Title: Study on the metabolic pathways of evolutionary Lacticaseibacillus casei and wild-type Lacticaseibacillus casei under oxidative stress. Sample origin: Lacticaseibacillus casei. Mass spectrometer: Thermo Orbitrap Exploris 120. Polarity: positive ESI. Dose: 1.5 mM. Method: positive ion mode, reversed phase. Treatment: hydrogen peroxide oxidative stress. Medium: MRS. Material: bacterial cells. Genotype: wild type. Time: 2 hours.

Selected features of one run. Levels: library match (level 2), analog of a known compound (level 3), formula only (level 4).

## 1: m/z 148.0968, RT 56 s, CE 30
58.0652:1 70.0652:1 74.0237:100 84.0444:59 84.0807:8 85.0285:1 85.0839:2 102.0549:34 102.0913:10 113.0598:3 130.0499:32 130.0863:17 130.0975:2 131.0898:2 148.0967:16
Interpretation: Ion formula C6H14NO3+; adduct and structure open. Likely class: Carboxylic acids and derivatives. Confidence 1.00.
Assigned peaks: 74.0237 C2H4NO2+ loss of C4H10O; 84.0444 C4H6NO+ loss of C2H8O2; 84.0807 C5H10N+ loss of CH2O2 + H2O; 102.0549 C4H8NO2+ loss of C2H6O; 102.0913 C5H12NO+ loss of CH2O2; 130.0863 C6H12NO2+ loss of H2O; 148.0967 precursor

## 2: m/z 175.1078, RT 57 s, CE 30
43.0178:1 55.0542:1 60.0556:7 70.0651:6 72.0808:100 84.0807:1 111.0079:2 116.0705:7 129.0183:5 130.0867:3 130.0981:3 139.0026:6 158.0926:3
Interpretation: Ion C7H15N2O3+, likely [M+H]+ of C7H14N2O3; structure open. Likely class: Carboxylic acids and derivatives. Confidence 0.98.
Assigned peaks: 70.0651 C4H8N+; 72.0808 C4H10N+; 116.0705 C5H10NO2+ loss of C2H5NO
Ranked candidates for C7H14N2O3 [M+H]+: val-gly, CC(C)C(N)C(=O)NCC(=O)O, p=0.27; Gly-Val, CC(C)C(NC(=O)CN)C(=O)O, p=0.14; not listed, p=0.59

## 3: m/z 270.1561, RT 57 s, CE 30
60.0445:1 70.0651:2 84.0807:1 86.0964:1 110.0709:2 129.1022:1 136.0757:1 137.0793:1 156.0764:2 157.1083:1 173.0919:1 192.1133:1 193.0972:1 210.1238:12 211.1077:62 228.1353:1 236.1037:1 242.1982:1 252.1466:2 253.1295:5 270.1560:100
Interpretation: Ion C11H20N5O3+, likely [M+H]+ of C11H19N5O3; structure open. Likely class: Carboxylic acids and derivatives. Confidence 0.97.
Assigned peaks: 210.1238 C10H16N3O2+ loss of CH4N2O; 211.1077 C10H15N2O3+ loss of CH5N3; 253.1295 C11H17N4O3+ loss of NH3; 270.1560 precursor

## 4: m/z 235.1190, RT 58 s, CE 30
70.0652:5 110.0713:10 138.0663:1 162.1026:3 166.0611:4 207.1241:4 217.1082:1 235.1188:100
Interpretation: Putatively Cyclo(his-pro) (C11H14N4O2, [M+H]+): O=C1NC(Cc2cnc[nH]2)C(=O)N2CCCC12. Belongs to Organic acids and derivatives > Carboxylic acids and derivatives.
Assigned peaks: 70.0652 C4H8N+ pyrrolinium (proline/pyrrolidine immonium); 110.0713 C5H8N3+ histidine immonium; 138.0663 C6H8N3O+ loss of C5H7NO; 162.1026 C9H12N3+ loss of C2H3NO2; 166.0611 C7H8N3O2+ loss of C4H7N; 207.1241 C10H15N4O+ loss of CO; 217.1082 C11H13N4O+ loss of H2O; 235.1188 precursor

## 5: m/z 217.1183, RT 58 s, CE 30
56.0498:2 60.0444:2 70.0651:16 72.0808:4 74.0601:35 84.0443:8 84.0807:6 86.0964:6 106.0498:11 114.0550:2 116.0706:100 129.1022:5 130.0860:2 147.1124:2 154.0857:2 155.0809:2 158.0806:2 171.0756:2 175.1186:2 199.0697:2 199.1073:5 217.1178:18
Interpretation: Neutral formula C9H16N2O4 ([M+H]+); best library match H-thr-pro-oh, SMILES O=C(C(N)C(C)O)N1CCCC1C(=O)O. Class: Organic acids and derivatives > Carboxylic acids and derivatives.
Assigned peaks: 56.0498 C3H6N+; 60.0444 C2H6NO+; 70.0651 C4H8N+ pyrrolinium (proline/pyrrolidine immonium); 72.0808 C4H10N+; 74.0601 C3H8NO+; 84.0443 C4H6NO+; 84.0807 C5H10N+; 86.0964 C5H12N+; 114.0550 C5H8NO2+ (piece *N1CCCC1C(=O)O); 116.0706 C5H10NO2+ (piece *N1CCCC1C(=O)O); 129.1022 C6H13N2O+ loss of C3H4O3; 130.0860 C6H12NO2+ loss of C3H5NO2; 147.1124 C6H15N2O2+ loss of C3H2O2; 154.0857 C8H12NO2+ loss of CH5NO2; 155.0809 C7H11N2O2+ loss of C2H6O2; 158.0806 C7H12NO3+ loss of C2H5NO; 199.1073 C9H15N2O3+ loss of H2O; 217.1178 precursor

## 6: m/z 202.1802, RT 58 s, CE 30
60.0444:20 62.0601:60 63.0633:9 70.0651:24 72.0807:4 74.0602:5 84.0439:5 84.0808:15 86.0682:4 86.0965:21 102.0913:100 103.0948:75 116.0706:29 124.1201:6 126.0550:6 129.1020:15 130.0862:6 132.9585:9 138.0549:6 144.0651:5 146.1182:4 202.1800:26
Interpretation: Ion formula C11H24NO2+; adduct and structure open. Confidence 0.99.
Assigned peaks: 60.0444 C2H6NO+; 62.0601 C2H8NO+; 70.0651 C4H8N+; 72.0807 C4H10N+; 74.0602 C3H8NO+; 84.0439 C4H6NO+; 84.0808 C5H10N+; 86.0965 C5H12N+; 102.0913 C5H12NO+; 116.0706 C5H10NO2+ loss of C6H14; 130.0862 C6H12NO2+ loss of C5H12; 202.1800 precursor

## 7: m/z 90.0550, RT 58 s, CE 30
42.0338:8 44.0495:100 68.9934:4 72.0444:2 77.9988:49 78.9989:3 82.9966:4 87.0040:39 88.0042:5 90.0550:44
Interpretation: Ion formula C3H8NO2+; adduct and structure open. Likely class: Carboxylic acids and derivatives. May be an in-source fragment. Confidence 0.99.
Assigned peaks: 42.0338 C2H4N+ loss of CH4O2; 44.0495 C2H6N+ loss of CH2O2; 90.0550 precursor

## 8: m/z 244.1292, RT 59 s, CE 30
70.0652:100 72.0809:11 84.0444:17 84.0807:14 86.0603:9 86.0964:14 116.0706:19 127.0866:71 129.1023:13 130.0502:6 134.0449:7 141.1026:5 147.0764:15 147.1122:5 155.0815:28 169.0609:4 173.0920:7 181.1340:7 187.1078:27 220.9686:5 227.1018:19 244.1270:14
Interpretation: Ion formula C10H18N3O4+; adduct and structure open. May be an in-source fragment. Confidence 1.00.
Assigned peaks: 70.0652 C4H8N+; 72.0809 C4H10N+; 84.0444 C4H6NO+; 84.0807 C5H10N+; 86.0603 C4H8NO+; 86.0964 C5H12N+; 116.0706 C5H10NO2+; 127.0866 C6H11N2O+; 129.1023 C6H13N2O+; 130.0502 C5H8NO3+; 134.0449 C4H8NO4+; 141.1026 C7H13N2O+; 147.0764 C5H11N2O3+ loss of C5H7NO; 147.1122 C6H15N2O2+ loss of C4H3NO2; 155.0815 C7H11N2O2+ loss of C3H7NO2; 173.0920 C7H13N2O3+ loss of C3H5NO; 187.1078 C8H15N2O3+ loss of C2H3NO; 227.1018 C10H15N2O4+ loss of NH3; 244.1270 precursor

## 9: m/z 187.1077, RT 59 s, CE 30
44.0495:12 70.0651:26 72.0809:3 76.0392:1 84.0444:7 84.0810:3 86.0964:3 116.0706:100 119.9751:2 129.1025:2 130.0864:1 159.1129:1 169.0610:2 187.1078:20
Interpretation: Ion formula C8H15N2O3+; adduct and structure open. Likely class: Carboxylic acids and derivatives. May be an in-source fragment. Confidence 1.00.
Assigned peaks: 44.0495 C2H6N+; 70.0651 C4H8N+; 84.0444 C4H6NO+; 116.0706 C5H10NO2+ loss of C3H5NO; 187.1078 precursor

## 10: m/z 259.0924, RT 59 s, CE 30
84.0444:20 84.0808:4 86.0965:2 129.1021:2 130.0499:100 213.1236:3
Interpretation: Ion formula C10H15N2O6+; adduct and structure open. Likely class: Carboxylic acids and derivatives. Confidence 1.00.
Assigned peaks: 84.0444 C4H6NO+; 84.0808 C5H10N+; 130.0499 C5H8NO3+

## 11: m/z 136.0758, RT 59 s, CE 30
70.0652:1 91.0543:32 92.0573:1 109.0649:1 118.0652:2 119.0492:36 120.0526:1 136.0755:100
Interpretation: Ion formula C8H10NO+; adduct and structure open. May be an in-source fragment. Confidence 1.00.
Assigned peaks: 91.0543 C7H7+ loss of CH3NO; 118.0652 C8H8N+ loss of H2O; 119.0492 C8H7O+ loss of NH3; 136.0755 precursor

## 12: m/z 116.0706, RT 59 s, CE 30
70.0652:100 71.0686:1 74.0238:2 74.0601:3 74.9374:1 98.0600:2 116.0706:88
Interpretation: Ion formula C5H10NO2+; adduct and structure open. Likely class: Carboxylic acids and derivatives. May be an in-source fragment. Confidence 1.00.
Assigned peaks: 70.0652 C4H8N+ loss of CH2O2; 116.0706 precursor

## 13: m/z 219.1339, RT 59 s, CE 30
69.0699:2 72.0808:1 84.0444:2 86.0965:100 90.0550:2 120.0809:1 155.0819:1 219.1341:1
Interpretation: Ion formula C9H19N2O4+; adduct and structure open. Likely class: Carboxylic acids and derivatives. Confidence 1.00.
Assigned peaks: 86.0965 C5H12N+; 219.1341 precursor

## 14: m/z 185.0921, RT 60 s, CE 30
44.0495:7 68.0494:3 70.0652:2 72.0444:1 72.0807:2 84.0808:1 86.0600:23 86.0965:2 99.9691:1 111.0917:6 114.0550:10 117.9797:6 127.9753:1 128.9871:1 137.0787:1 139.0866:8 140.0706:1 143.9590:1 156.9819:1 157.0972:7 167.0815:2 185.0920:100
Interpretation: Ion formula C8H13N2O3+; adduct and structure open. Likely class: Carboxylic acids and derivatives. Confidence 1.00.
Assigned peaks: 44.0495 C2H6N+; 68.0494 C4H6N+; 70.0652 C4H8N+; 72.0444 C3H6NO+; 72.0807 C4H10N+; 84.0808 C5H10N+; 86.0600 C4H8NO+ loss of C4H5NO2; 86.0965 C5H12N+ loss of C3HNO3; 111.0917 C6H11N2+ loss of C2H2O3; 114.0550 C5H8NO2+ loss of C3H5NO; 139.0866 C7H11N2O+ loss of CH2O2; 140.0706 C7H10NO2+ loss of CH3NO; 157.0972 C7H13N2O2+ loss of CO; 167.0815 C8H11N2O2+ loss of H2O; 185.0920 precursor
Ranked candidates for C8H12N2O3 [M+H]+: S,R,R-cyclo(Ala, OHPro), CC1N=C(O)C2CC(O)CN2C1=O, p=0.16; not listed, p=0.84

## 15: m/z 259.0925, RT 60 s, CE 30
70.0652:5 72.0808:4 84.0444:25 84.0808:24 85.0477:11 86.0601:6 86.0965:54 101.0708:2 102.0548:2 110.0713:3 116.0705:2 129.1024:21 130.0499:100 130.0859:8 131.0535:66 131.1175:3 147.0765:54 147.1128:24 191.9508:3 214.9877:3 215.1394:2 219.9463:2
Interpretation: Ion formula C10H15N2O6+; adduct and structure open. Likely class: Carboxylic acids and derivatives. Confidence 1.00.
Assigned peaks: 70.0652 C4H8N+; 72.0808 C4H10N+; 84.0444 C4H6NO+; 84.0808 C5H10N+; 86.0601 C4H8NO+; 86.0965 C5H12N+; 129.1024 C6H13N2O+; 130.0499 C5H8NO3+; 130.0859 C6H12NO2+; 147.0765 C5H11N2O3+

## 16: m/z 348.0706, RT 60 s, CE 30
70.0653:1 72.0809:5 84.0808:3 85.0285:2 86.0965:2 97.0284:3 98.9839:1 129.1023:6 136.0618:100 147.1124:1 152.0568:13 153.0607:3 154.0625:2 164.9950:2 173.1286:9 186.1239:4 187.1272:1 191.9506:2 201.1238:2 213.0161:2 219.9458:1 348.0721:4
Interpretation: Formula C10H14N5O7P, ion [M+H]+. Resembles 3'-AMP (Nc1ncnc2c1ncn2C1OC(CO)C(OP(=O)(O)O)C1O) but not peak for peak; possibly an isomer. Compound class: Nucleosides, nucleotides, and analogues > Ribonucleoside 3'-phosphates.
Assigned peaks: 85.0285 C4H5O2+; 97.0284 C5H5O2+; 98.9839 H4O4P+; 136.0618 C5H6N5+; 164.9950 C4H6O5P+; 213.0161 C5H10O7P+; 348.0721 precursor

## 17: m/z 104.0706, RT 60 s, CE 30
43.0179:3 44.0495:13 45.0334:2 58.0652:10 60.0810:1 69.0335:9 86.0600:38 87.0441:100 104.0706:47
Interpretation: Ion formula C4H10NO2+; adduct and structure open. May be an in-source fragment. Confidence 1.00.
Assigned peaks: 44.0495 C2H6N+ loss of C2H4O2; 58.0652 C3H8N+ loss of CH2O2; 69.0335 C4H5O+ loss of H2O + NH3; 86.0600 C4H8NO+ loss of H2O; 87.0441 C4H7O2+ loss of NH3; 104.0706 precursor

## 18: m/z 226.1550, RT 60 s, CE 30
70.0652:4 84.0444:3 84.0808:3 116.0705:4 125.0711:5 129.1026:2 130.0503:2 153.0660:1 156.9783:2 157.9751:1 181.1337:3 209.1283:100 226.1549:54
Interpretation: Ion C11H20N3O2+, likely [M+H]+ of C11H19N3O2; structure open. Likely class: Carboxylic acids and derivatives. Confidence 0.97.
Assigned peaks: 116.0705 C5H10NO2+; 125.0711 C6H9N2O+; 209.1283 C11H17N2O2+ loss of NH3; 226.1549 precursor
Ranked candidates for C11H19N3O2 [M+H]+: NCCCCC1NC(=O)C2CCCN2C1=O, p=0.40; not listed, p=0.60

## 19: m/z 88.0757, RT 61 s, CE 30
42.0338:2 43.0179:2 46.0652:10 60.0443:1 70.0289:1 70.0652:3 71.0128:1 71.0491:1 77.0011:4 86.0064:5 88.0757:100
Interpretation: Ion formula C4H10NO+; adduct and structure open. May be an in-source fragment. Confidence 1.00.
Assigned peaks: 42.0338 C2H4N+ loss of C2H6O; 43.0179 C2H3O+ loss of C2H7N; 46.0652 C2H8N+ loss of C2H2O; 60.0443 C2H6NO+ loss of C2H4; 70.0652 C4H8N+ loss of H2O; 71.0491 C4H7O+ loss of NH3; 88.0757 precursor

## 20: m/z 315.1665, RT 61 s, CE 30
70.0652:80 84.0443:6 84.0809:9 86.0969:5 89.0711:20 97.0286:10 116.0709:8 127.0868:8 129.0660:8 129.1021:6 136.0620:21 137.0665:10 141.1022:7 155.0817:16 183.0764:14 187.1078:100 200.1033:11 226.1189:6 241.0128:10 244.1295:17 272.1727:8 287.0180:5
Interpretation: Ion C13H23N4O5+, likely [M+H]+ of C13H22N4O5; structure open. Confidence 0.99.
Assigned peaks: 70.0652 C4H8N+; 84.0443 C4H6NO+; 84.0809 C5H10N+; 86.0969 C5H12N+; 89.0711 C3H9N2O+; 97.0286 C5H5O2+; 116.0709 C5H10NO2+; 127.0868 C6H11N2O+; 129.0660 C5H9N2O2+; 129.1021 C6H13N2O+; 141.1022 C7H13N2O+; 155.0817 C7H11N2O2+; 183.0764 C8H11N2O3+; 187.1078 C8H15N2O3+; 200.1033 C8H14N3O3+; 226.1189 C10H16N3O3+ loss of C3H7NO2; 244.1295 C10H18N3O4+ loss of C3H5NO

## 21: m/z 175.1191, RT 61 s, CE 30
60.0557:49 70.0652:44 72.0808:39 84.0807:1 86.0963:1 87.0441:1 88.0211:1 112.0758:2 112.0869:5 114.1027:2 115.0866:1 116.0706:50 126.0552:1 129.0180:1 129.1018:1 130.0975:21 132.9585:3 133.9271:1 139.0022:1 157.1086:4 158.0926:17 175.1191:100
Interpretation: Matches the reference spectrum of Arginine. Formula C6H14N4O2, ion [M+H]+, structure N=C(N)NCCCC(N)C(=O)O. Class: Organic acids and derivatives / Carboxylic acids and derivatives.
Assigned peaks: 70.0652 C4H8N+; 72.0808 C4H10N+; 112.0869 C5H10N3+ loss of CH5NO2; 114.1027 C5H12N3+ loss of CH3NO2; 115.0866 C5H11N2O+ loss of CH4N2O; 116.0706 C5H10NO2+ (piece *CCCC(N)C(=O)O); 130.0975 C5H12N3O+ loss of CH3NO; 157.1086 C6H13N4O+ loss of H2O; 158.0926 C6H12N3O2+ loss of NH3; 175.1191 precursor

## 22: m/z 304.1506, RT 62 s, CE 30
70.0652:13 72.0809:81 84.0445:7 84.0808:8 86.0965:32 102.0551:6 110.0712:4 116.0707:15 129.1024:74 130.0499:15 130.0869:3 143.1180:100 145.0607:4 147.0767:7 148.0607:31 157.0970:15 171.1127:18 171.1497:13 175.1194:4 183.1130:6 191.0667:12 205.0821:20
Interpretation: Ion C12H22N3O6+, likely [M+H]+ of C12H21N3O6; structure open. Confidence 0.98.
Assigned peaks: 70.0652 C4H8N+; 72.0809 C4H10N+; 84.0445 C4H6NO+; 84.0808 C5H10N+; 86.0965 C5H12N+; 102.0551 C4H8NO2+; 110.0712 C5H8N3+; 116.0707 C5H10NO2+; 129.1024 C6H13N2O+; 130.0499 C5H8NO3+; 143.1180 C7H15N2O+; 147.0767 C5H11N2O3+; 148.0607 C5H10NO4+; 157.0970 C7H13N2O2+; 171.1127 C8H15N2O2+; 171.1497 C9H19N2O+; 183.1130 C9H15N2O2+; 191.0667 C6H11N2O5+; 205.0821 C7H13N2O5+ loss of C5H9NO
Ranked candidates for C12H21N3O6 [M+H]+: Val-Gly-Glu, CC(C)C(N)C(=O)NCC(=O)NC(CCC(=O)O)C(=O)O, p=0.43; Gly-Val-Glu, CC(C)C(NC(=O)CN)C(=O)NC(CCC(=O)O)C(=O)O, p=0.03; not listed, p=0.54

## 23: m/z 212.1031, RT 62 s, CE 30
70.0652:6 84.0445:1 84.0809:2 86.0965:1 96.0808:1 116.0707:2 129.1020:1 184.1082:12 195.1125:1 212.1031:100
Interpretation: Ion formula C9H14N3O3+; adduct and structure open. Confidence 0.99.
Assigned peaks: 70.0652 C4H8N+; 84.0445 C4H6NO+; 84.0809 C5H10N+; 86.0965 C5H12N+; 96.0808 C6H10N+; 116.0707 C5H10NO2+ loss of C4H4N2O; 129.1020 C6H13N2O+ loss of C3HNO2; 184.1082 C8H14N3O2+ loss of CO; 212.1031 precursor

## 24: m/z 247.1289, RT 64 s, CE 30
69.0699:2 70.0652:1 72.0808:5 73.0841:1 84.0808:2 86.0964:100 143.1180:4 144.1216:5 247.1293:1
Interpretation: Ion C10H19N2O5+, likely [M+H]+ of C10H18N2O5; structure open. Likely class: Carboxylic acids and derivatives. Confidence 0.99.
Assigned peaks: 72.0808 C4H10N+; 86.0964 C5H12N+; 247.1293 precursor
Ranked candidates for C10H18N2O5 [M+H]+: Ile-Asp, CCC(C)C(N)C(=O)NC(CC(=O)O)C(=O)O, p=0.46; Leu-Asp, CC(C)CC(N)C(=O)NC(CC(=O)O)C(=O)O, p=0.06; not listed, p=0.48

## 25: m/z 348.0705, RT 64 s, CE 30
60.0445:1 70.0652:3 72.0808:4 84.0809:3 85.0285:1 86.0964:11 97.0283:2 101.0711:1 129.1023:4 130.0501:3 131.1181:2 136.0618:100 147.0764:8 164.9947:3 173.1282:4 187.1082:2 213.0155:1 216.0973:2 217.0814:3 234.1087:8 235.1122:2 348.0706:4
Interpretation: Formula C10H14N5O7P, ion [M+H]+. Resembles 3'-AMP (Nc1ncnc2c1ncn2C1OC(CO)C(OP(=O)(O)O)C1O) but not peak for peak; possibly an isomer. Compound class: Nucleosides, nucleotides, and analogues / Ribonucleoside 3'-phosphates.
Assigned peaks: 85.0285 C4H5O2+; 97.0283 C5H5O2+; 136.0618 C5H6N5+; 164.9947 C4H6O5P+; 213.0155 C5H10O7P+; 348.0706 precursor
